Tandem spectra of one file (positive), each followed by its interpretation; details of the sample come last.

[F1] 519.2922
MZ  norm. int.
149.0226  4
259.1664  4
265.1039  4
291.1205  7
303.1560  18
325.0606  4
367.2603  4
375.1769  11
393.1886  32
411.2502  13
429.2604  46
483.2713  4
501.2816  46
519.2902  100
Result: C27H44NaO8+; most likely C27H44O8 as [M+Na]+. No structure assigned. RT = 18.4 min.
Peak assignments: m/z 149.0226 C8H5O3+; m/z 259.1664 C15H24NaO2+; m/z 265.1039 C12H18NaO5+; m/z 291.1205 C14H20NaO5+; m/z 303.1560 C16H24NaO4+; m/z 367.2603 C23H36NaO2+; m/z 375.1769 C19H28NaO6+; m/z 393.1886 C19H30NaO7+; m/z 411.2502 C24H36NaO4+; m/z 429.2604 C24H38NaO5+ (loss of C3H6O3); m/z 501.2816 C27H42NaO7+ (loss of H2O); m/z 519.2902 C27H44NaO8+ precursor

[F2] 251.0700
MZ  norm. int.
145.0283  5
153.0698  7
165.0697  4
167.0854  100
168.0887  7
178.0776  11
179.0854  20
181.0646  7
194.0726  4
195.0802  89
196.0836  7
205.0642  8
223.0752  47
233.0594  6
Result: Composition C16H11O3+; not identified further. RT = 18.4 min.
Peak assignments: m/z 145.0283 C9H5O2+; m/z 153.0698 C12H9+ (loss of C4H2O3); m/z 167.0854 C13H11+ (loss of C3O3); m/z 178.0776 C14H10+•; m/z 179.0854 C14H11+ (loss of C2O3); m/z 181.0646 C13H9O+ (loss of C3H2O2); m/z 195.0802 C14H11O+ (loss of C2O2); m/z 205.0642 C15H9O+ (loss of CH2O2); m/z 223.0752 C15H11O2+ (loss of CO); m/z 233.0594 C16H9O2+ (loss of H2O)

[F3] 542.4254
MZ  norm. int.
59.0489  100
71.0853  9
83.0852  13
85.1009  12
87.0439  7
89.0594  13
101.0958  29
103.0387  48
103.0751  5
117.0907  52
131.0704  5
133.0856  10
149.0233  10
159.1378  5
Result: C27H60NO9+; most likely C27H56O9 as [M+NH4]+. No structure assigned. Likely class: Organooxygen compounds. RT = 18.1 min.
Peak assignments: m/z 59.0489 C3H7O+; m/z 71.0853 C5H11+; m/z 83.0852 C6H11+; m/z 85.1009 C6H13+; m/z 87.0439 C4H7O2+; m/z 89.0594 C4H9O2+; m/z 101.0958 C6H13O+; m/z 103.0387 C4H7O3+; m/z 103.0751 C5H11O2+; m/z 117.0907 C6H13O2+; m/z 131.0704 C6H11O3+; m/z 133.0856 C6H13O3+; m/z 149.0233 C8H5O3+; m/z 159.1378 C9H19O2+
Structure candidates for C27H56O9 [M+NH4]+, most likely first: 0.18 CCCOC(C)COC(C)COC(C)COC(C)COC(C)COC(C)COC(C)COC(C)CO; 0.05 CC(O)COC(C)COC(C)COC(C)COC(C)COC(C)COC(C)COC(C)COC(C)C (in silico); 0.77 not listed

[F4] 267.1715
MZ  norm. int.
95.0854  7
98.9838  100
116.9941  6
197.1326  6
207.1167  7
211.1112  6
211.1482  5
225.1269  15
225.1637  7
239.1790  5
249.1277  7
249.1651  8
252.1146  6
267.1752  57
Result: Not annotated. RT = 18.1 min

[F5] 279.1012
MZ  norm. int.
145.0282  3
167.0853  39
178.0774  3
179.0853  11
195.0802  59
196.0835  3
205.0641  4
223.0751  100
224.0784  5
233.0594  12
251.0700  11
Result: Composition C18H15O3+; not identified further. RT = 18.4 min.
Peak assignments: m/z 167.0853 C13H11+; m/z 179.0853 C14H11+; m/z 195.0802 C14H11O+ (loss of C4H4O2); m/z 223.0751 C15H11O2+ (loss of C3H4O); m/z 233.0594 C16H9O2+ (loss of C2H6O); m/z 251.0700 C16H11O3+ (loss of C2H4)

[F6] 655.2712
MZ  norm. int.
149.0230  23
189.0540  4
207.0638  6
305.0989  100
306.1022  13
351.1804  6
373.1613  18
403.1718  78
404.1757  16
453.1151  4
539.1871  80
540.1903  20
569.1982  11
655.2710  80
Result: C33H44NaO12+; most likely C33H44O12 as [M+Na]+. No structure assigned. RT = 18.0 min.
Peak assignments: m/z 149.0230 C8H5O3+; m/z 189.0540 C11H9O3+; m/z 305.0989 C14H18NaO6+; m/z 351.1804 C19H27O6+; m/z 373.1613 C19H26NaO6+; m/z 403.1718 C20H28NaO7+; m/z 539.1871 C27H32NaO10+; m/z 569.1982 C28H34NaO11+ (loss of C5H10O); m/z 655.2710 C33H44NaO12+ precursor

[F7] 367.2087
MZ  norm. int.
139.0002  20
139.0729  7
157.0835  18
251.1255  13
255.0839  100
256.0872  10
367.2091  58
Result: C18H32NaO6+; most likely C18H32O6 as [M+Na]+. No structure assigned. RT = 18.3 min.
Peak assignments: m/z 139.0002 C4H4NaO4+; m/z 139.0729 C6H12NaO2+; m/z 157.0835 C6H14NaO3+; m/z 251.1255 C12H20NaO4+; m/z 255.0839 C10H16NaO6+; m/z 367.2091 C18H32NaO6+ precursor

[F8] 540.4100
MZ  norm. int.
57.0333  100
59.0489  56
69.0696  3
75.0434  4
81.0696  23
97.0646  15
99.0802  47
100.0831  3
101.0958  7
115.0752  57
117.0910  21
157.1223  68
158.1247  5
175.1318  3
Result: C27H58NO9+; most likely C27H54O9 as [M+NH4]+. No structure assigned. Likely class: Organooxygen compounds. RT = 17.9 min.
Peak assignments: m/z 57.0333 C3H5O+; m/z 59.0489 C3H7O+; m/z 75.0434 C3H7O2+; m/z 81.0696 C6H9+; m/z 97.0646 C6H9O+; m/z 99.0802 C6H11O+; m/z 101.0958 C6H13O+; m/z 115.0752 C6H11O2+; m/z 117.0910 C6H13O2+; m/z 157.1223 C9H17O2+
Structure candidates for C27H54O9 [M+NH4]+, most likely first: 0.19 C=CCOCC(C)OCC(C)OCC(C)OCC(C)OCC(C)OCC(C)OCC(C)OCC(C)O (in silico); 0.03 C=CCOC(C)COC(C)COC(C)COC(C)COC(C)COC(C)COC(C)COC(C)CO (in silico); 0.78 not listed

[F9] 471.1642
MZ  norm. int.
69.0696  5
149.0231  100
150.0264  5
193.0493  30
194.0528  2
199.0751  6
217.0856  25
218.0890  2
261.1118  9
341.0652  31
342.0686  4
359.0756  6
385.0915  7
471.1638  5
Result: No annotation. RT = 18.2 min

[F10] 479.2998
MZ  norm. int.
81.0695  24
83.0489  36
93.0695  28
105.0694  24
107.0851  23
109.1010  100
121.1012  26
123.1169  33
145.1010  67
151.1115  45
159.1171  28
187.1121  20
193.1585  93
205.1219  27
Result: Composition C27H43O7+; not identified further. RT = 18.4 min.
Peak assignments: m/z 81.0695 C6H9+; m/z 83.0489 C5H7O+; m/z 93.0695 C7H9+; m/z 105.0694 C8H9+; m/z 107.0851 C8H11+; m/z 109.1010 C8H13+; m/z 121.1012 C9H13+; m/z 123.1169 C9H15+; m/z 145.1010 C11H13+; m/z 151.1115 C10H15O+; m/z 159.1171 C12H15+; m/z 187.1121 C13H15O+; m/z 193.1585 C13H21O+; m/z 205.1219 C13H17O2+

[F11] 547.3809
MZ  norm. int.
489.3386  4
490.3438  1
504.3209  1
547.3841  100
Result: C27H56NaO9+; most likely C27H56O9 as [M+Na]+. No structure assigned. Likely class: Organooxygen compounds. Another ion of the same compound would help confirm this. RT = 18.1 min.
Peak assignments: m/z 489.3386 C24H50NaO8+ (loss of C3H6O); m/z 547.3841 C27H56NaO9+ precursor

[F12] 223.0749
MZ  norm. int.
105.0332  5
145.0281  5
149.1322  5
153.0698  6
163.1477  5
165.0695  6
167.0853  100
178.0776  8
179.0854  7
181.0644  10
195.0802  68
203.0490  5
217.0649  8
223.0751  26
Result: Composition C15H11O2+; not identified further. RT = 18.4 min.
Peak assignments: m/z 105.0332 C7H5O+; m/z 145.0281 C9H5O2+ (loss of C6H6); m/z 153.0698 C12H9+ (loss of C3H2O2); m/z 165.0695 C13H9+ (loss of C2H2O2); m/z 167.0853 C13H11+ (loss of C2O2); m/z 179.0854 C14H11+ (loss of CO2); m/z 181.0644 C13H9O+ (loss of C2H2O); m/z 195.0802 C14H11O+ (loss of CO); m/z 223.0751 C15H11O2+ precursor

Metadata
Source given for the study: environmental samples
Acquired on: Q Exactive
Preparation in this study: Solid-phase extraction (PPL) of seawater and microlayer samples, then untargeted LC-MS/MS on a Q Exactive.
Sample metadata: extract: solid-phase extraction (PPL); setting: seaspray mesocosm; material: filter
Study: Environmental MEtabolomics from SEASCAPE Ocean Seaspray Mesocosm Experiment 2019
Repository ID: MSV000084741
